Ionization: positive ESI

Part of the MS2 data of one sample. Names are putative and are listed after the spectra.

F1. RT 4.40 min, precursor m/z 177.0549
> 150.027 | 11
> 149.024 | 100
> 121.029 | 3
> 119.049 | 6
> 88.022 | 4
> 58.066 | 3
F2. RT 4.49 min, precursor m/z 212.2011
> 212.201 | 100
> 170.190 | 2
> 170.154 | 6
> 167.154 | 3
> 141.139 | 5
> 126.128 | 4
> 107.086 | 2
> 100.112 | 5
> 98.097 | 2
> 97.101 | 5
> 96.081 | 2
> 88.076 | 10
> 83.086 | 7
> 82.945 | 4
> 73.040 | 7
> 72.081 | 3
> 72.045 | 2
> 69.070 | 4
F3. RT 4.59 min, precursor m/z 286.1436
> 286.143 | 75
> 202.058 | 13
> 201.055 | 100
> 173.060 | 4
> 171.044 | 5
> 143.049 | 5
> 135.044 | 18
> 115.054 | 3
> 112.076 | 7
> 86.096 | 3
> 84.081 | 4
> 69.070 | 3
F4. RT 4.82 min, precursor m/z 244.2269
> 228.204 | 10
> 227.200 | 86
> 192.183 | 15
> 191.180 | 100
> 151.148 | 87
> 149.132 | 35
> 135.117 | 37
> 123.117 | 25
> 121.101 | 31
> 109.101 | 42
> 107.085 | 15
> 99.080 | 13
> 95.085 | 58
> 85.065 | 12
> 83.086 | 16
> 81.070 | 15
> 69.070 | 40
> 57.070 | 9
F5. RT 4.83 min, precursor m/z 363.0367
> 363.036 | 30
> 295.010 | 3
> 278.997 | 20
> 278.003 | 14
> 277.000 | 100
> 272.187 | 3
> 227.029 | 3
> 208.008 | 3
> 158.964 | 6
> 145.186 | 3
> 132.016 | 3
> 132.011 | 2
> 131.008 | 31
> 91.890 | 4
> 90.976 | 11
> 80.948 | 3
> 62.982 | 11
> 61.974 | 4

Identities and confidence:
F1 (177.0549): The ion is C10H9O3+. May be an in-source fragment.
Peak formulas, by exact mass: 149.024 = C8H5O3+; 119.049 = C8H7O+
F2 (212.2011): Likely formula C13H25NO ([M+H]+, ion C13H26NO+).
Candidates for C13H25NO [M+H]+, with the chance of each: N-Ethyl-4-menthane-3-carboxamide, CCNC(=O)C1CC(C)CCC1C(C)C (30%); azacyclotetradecan-2-one, O=C1CCCCCCCCCCCCN1 (22%); N,N,5-trimethyl-2-propan-2-ylcyclohexane-1-carboxamide, CC1CCC(C(C)C)C(C(=O)N(C)C)C1 (4%); other (44%)
Peak formulas, by exact mass: 212.201 = C13H26NO+ (precursor); 170.190 = C11H24N+; 170.154 = C10H20NO+; 126.128 = C8H16N+; 107.086 = C8H11+; 100.112 = C6H14N+; 98.097 = C6H12N+; 97.101 = C7H13+; 96.081 = C6H10N+; 88.076 = C4H10NO+; 83.086 = C6H11+; 72.081 = C4H10N+; 72.045 = C3H6NO+; 69.070 = C5H9+
F3 (286.1436): Piperine, C17H19NO3, [M+H]+, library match (level 2). SMILES O=C(C=CC=Cc1ccc2c(c1)OCO2)N1CCCCC1. (Alkaloids and derivatives).
Peak formulas, by exact mass: 286.143 = C17H20NO3+ (precursor); 201.055 = C12H9O3+; 173.060 = C11H9O2+; 171.044 = C11H7O2+; 143.049 = C10H7O+; 135.044 = C8H7O2+; 115.054 = C9H7+; 112.076 = C6H10NO+; 86.096 = C5H12N+; 84.081 = C5H10N+ tetrahydropyridinium (piperidine type); 69.070 = C5H9+
F4 (244.2269): The ion is C14H30NO2+.
Peak formulas, by exact mass: 227.200 = C14H27O2+; 191.180 = C14H23+; 151.148 = C11H19+; 149.132 = C11H17+; 123.117 = C9H15+; 121.101 = C9H13+; 109.101 = C8H13+; 107.085 = C8H11+; 99.080 = C6H11O+; 95.085 = C7H11+; 85.065 = C5H9O+; 83.086 = C6H11+; 81.070 = C6H9+; 69.070 = C5H9+; 57.070 = C4H9+
F5 (363.0367): Unassigned.
